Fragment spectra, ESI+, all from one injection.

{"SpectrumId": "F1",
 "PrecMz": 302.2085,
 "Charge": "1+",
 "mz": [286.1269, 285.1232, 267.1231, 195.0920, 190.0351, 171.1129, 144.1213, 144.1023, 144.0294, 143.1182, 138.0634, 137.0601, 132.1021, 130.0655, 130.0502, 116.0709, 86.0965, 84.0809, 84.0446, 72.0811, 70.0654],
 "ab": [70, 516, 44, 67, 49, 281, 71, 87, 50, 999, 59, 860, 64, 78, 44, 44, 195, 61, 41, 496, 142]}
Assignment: C14H28N3O4+; most likely C14H27N3O4 as [M+H]+. No structure assigned. Confidence 0.91. RT = 2.1 min.
Peaks: 171.1129 C8H15N2O2+ | 144.1023 C7H14NO2+ | 144.0294 C5H6NO4+ | 143.1182 C7H15N2O+ | 137.0601 C8H9O2+ | 132.1021 C6H14NO2+ | 130.0655 C9H8N+ | 130.0502 C5H8NO3+ | 116.0709 C5H10NO2+ | 86.0965 C5H12N+ | 84.0809 C5H10N+ | 84.0446 C4H6NO+ | 72.0811 C4H10N+ | 70.0654 C4H8N+
Chance of each structure for C14H27N3O4 [M+H]+: Ala-Val-Leu, CC(C)CC(NC(=O)C(NC(=O)C(C)N)C(C)C)C(=O)O: 19% | Ala-Val-Ile, CCC(C)C(NC(=O)C(NC(=O)C(C)N)C(C)C)C(=O)O: 9% | not listed: 72%

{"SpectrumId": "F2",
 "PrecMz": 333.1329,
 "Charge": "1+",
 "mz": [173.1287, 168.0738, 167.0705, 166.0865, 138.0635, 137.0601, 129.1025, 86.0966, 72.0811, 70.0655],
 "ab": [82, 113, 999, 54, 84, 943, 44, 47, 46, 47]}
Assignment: Ion formula C18H21O6+; adduct and structure open. Confidence 1.00. RT = 2.2 min.
Peaks: 167.0705 C9H11O3+ | 137.0601 C8H9O2+

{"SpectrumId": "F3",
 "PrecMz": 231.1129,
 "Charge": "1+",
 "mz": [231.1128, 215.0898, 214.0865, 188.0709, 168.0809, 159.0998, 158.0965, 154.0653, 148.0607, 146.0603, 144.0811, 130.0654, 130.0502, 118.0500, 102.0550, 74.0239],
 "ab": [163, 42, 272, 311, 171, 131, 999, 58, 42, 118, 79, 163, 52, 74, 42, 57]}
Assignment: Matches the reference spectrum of Tetrahydroharman-3-carboxylic acid. Formula C13H14N2O2, ion [M+H]+, structure c1ccc2[nH]c3c(c2c1)CC(C(=O)O)NC3C. (Alkaloids and derivatives / Harmala alkaloids). RT = 2.1 min.
Peaks: 231.1128 precursor | 214.0865 C13H12NO2+ | 188.0709 C11H10NO2+ | 168.0809 C12H10N+ | 158.0965 C11H12N+ | 154.0653 C11H8N+ | 146.0603 C9H8NO+ | 144.0811 C10H10N+ | 130.0654 C9H8N+ indolylmethyl (quinolinium) | 102.0550 C4H8NO2+ | 74.0239 C2H4NO2+

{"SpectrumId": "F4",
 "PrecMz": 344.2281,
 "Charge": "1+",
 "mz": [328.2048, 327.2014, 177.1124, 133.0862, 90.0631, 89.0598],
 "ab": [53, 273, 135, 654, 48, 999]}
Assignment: Best structure, with high confidence: heptaethylene glycol, OCCOCCOCCOCCOCCOCCOCCO (C14H30O8, [M+NH4]+). Likely class: Organooxygen compounds. Confidence 0.96. RT = 2.2 min.
Peaks: 327.2014 C14H31O8+ | 177.1124 C8H17O4+ | 133.0862 C6H13O3+ | 89.0598 C4H9O2+
Chance of each structure for C14H30O8 [M+NH4]+: heptaethylene glycol, OCCOCCOCCOCCOCCOCCOCCO: 96% | not listed: 4%

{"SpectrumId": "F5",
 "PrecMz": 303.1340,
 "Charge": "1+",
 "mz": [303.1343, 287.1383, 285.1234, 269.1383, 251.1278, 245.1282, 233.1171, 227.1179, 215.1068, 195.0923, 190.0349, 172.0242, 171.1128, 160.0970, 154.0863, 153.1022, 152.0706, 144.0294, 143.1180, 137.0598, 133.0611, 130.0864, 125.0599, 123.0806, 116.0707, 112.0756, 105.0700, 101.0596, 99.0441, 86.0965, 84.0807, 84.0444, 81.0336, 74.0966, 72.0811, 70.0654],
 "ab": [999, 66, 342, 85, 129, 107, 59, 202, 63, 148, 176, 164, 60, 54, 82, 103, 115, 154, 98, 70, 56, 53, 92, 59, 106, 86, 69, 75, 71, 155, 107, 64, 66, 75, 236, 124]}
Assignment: Best ion formula, uncertain: C16H19N2O4+. Confidence 0.57. RT = 2.3 min.
Peaks: 303.1343 precursor | 285.1234 C16H17N2O3+ | 245.1282 C14H17N2O2+ | 233.1171 C14H17O3+ | 227.1179 C14H15N2O+ | 215.1068 C14H15O2+ | 195.0923 C13H11N2+ | 171.1128 C8H15N2O2+ | 160.0970 C7H14NO3+ | 154.0863 C8H12NO2+ | 153.1022 C8H13N2O+ | 152.0706 C8H10NO2+ | 144.0294 C5H6NO4+ | 137.0598 C8H9O2+ | 133.0611 C4H9N2O3+ | 130.0864 C6H12NO2+ | 125.0599 C7H9O2+ | 123.0806 C8H11O+ | 116.0707 C5H10NO2+ | 112.0756 C6H10NO+ | 105.0700 C8H9+ | 101.0596 C5H9O2+ | 99.0441 C5H7O2+ | 86.0965 C5H12N+ | 84.0807 C5H10N+ | 84.0444 C4H6NO+ | 81.0336 C5H5O+ | 74.0966 C4H12N+ | 72.0811 C4H10N+ | 70.0654 C4H8N+

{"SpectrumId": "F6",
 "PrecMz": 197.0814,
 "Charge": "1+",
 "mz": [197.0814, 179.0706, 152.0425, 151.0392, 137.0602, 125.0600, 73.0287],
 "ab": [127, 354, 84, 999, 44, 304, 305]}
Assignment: Ion formula C10H13O4+; adduct and structure open. Likely class: Organooxygen compounds. Confidence 1.00. RT = 2.2 min.
Peaks: 197.0814 precursor | 179.0706 C10H11O3+ | 151.0392 C8H7O3+ | 137.0602 C8H9O2+ | 125.0600 C7H9O2+ | 73.0287 C3H5O2+

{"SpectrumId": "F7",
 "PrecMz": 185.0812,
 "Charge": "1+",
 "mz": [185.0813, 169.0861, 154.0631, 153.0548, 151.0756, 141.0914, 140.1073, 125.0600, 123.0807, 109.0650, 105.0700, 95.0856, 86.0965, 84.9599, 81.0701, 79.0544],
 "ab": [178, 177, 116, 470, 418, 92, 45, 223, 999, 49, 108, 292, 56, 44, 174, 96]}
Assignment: Ion formula C9H13O4+; adduct and structure open. Confidence 1.00. RT = 2.2 min.
Peaks: 185.0813 precursor | 154.0631 C8H10O3+• | 153.0548 C8H9O3+ | 141.0914 C8H13O2+ | 125.0600 C7H9O2+ | 123.0807 C8H11O+ | 109.0650 C7H9O+ | 105.0700 C8H9+ | 95.0856 C7H11+ | 81.0701 C6H9+ | 79.0544 C6H7+

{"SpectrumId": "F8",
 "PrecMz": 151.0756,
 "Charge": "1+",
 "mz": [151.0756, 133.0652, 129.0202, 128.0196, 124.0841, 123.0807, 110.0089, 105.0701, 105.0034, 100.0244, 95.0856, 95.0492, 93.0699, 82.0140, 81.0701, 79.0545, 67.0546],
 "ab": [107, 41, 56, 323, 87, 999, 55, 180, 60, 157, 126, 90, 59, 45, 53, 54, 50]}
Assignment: Ion formula C9H11O2+; adduct and structure open. Confidence 0.96. RT = 2.2 min.
Peaks: 151.0756 precursor | 133.0652 C9H9O+ | 123.0807 C8H11O+ | 105.0701 C8H9+ | 95.0856 C7H11+ | 95.0492 C6H7O+ | 93.0699 C7H9+ | 81.0701 C6H9+ | 79.0545 C6H7+ | 67.0546 C5H7+

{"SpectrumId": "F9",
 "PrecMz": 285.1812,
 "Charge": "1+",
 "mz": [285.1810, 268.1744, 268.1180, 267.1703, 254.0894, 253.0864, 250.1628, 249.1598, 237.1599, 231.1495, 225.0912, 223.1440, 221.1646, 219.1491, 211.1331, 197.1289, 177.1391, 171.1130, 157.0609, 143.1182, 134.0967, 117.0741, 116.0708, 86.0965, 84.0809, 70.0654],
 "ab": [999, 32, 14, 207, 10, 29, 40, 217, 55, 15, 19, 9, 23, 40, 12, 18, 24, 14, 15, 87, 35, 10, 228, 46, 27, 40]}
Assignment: Best ion formula, uncertain: C14H25N2O4+. Confidence 0.82. RT = 2.1 min.
Peaks: 285.1810 precursor | 267.1703 C14H23N2O3+ | 249.1598 C14H21N2O2+ | 237.1599 C13H21N2O2+ | 231.1495 C14H19N2O+ | 223.1440 C12H19N2O2+ | 221.1646 C13H21N2O+ | 219.1491 C13H19N2O+ | 211.1331 C12H19O3+ | 197.1289 C10H17N2O2+ | 177.1391 C11H17N2+ | 171.1130 C8H15N2O2+ | 157.0609 C6H9N2O3+ | 143.1182 C7H15N2O+ | 134.0967 C9H12N+ | 116.0708 C5H10NO2+ | 86.0965 C5H12N+ | 84.0809 C5H10N+ | 70.0654 C4H8N+

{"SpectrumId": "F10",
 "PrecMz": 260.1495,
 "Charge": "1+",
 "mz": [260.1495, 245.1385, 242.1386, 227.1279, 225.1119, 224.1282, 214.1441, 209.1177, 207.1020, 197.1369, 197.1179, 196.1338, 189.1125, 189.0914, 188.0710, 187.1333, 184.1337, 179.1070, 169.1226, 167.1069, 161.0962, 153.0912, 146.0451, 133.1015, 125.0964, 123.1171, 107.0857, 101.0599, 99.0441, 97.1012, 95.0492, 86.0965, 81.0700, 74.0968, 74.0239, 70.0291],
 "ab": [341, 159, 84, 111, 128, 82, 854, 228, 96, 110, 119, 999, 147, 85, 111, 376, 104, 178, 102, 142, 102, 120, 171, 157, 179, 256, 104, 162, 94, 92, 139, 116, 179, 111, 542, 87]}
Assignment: C12H22NO5+; most likely C12H21NO5 as [M+H]+. No structure assigned. Confidence 0.98. RT = 2.2 min.
Peaks: 260.1495 precursor | 242.1386 C12H20NO4+ | 225.1119 C12H17O4+ | 224.1282 C12H18NO3+ | 214.1441 C11H20NO3+ | 207.1020 C12H15O3+ | 197.1179 C11H17O3+ | 196.1338 C11H18NO2+ | 189.1125 C9H17O4+ | 189.0914 C12H13O2+ | 187.1333 C10H19O3+ | 184.1337 C10H18NO2+ | 179.1070 C11H15O2+ | 169.1226 C10H17O2+ | 167.1069 C10H15O2+ | 161.0962 C11H13O+ | 153.0912 C9H13O2+ | 146.0451 C5H8NO4+ | 133.1015 C10H13+ | 125.0964 C8H13O+ | 123.1171 C9H15+ | 107.0857 C8H11+ | 101.0599 C5H9O2+ | 99.0441 C5H7O2+ | 97.1012 C7H13+ | 95.0492 C6H7O+ | 86.0965 C5H12N+ | 81.0700 C6H9+ | 74.0968 C4H12N+ | 74.0239 C2H4NO2+ | 70.0291 C3H4NO+
Chance of each structure for C12H21NO5 [M+H]+: NC(CC(=O)CCCCCCCC(=O)O)C(=O)O (in silico): 13% | not listed: 87%

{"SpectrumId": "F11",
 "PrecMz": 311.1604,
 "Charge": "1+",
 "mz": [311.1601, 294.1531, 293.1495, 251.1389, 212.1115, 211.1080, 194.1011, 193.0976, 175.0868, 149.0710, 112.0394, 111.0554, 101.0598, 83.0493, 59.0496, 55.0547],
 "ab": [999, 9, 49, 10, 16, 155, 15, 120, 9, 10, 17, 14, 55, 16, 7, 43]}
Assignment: Best ion formula, uncertain: C15H23N2O5+. Confidence 0.68. RT = 2.3 min.
Peaks: 311.1601 precursor | 293.1495 C15H21N2O4+ | 251.1389 C13H19N2O3+ | 211.1080 C10H15N2O3+ | 193.0976 C10H13N2O2+ | 175.0868 C10H11N2O+ | 149.0710 C8H9N2O+ | 112.0394 C5H6NO2+ | 111.0554 C5H7N2O+ | 101.0598 C5H9O2+ | 83.0493 C5H7O+ | 59.0496 C3H7O+ | 55.0547 C4H7+
Chance of each structure for C15H22N2O5 [M+H]+: 5-[[3-(4-carboxybutoxy)-2-pyridinyl]amino]pentanoic acid, O=C(O)CCCCNc1ncccc1OCCCCC(=O)O: 31% | O=C(O)CCCCN(CCCCC(=O)O)c1ncccc1O (in silico): 3% | not listed: 66%

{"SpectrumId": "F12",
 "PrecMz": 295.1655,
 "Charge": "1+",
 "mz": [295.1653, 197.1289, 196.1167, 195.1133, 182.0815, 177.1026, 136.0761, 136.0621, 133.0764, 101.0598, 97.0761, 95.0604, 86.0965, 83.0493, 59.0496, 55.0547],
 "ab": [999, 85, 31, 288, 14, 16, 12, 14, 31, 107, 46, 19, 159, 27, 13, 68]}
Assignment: Ion formula C15H23N2O4+; adduct and structure open. Confidence 1.00. RT = 2.1 min.
Peaks: 295.1653 precursor | 197.1289 C10H17N2O2+ | 195.1133 C10H15N2O2+ | 182.0815 C9H12NO3+ | 177.1026 C10H13N2O+ | 136.0761 C8H10NO+ | 133.0764 C8H9N2+ | 101.0598 C5H9O2+ | 97.0761 C5H9N2+ | 95.0604 C5H7N2+ | 86.0965 C5H12N+ | 83.0493 C5H7O+ | 59.0496 C3H7O+ | 55.0547 C4H7+
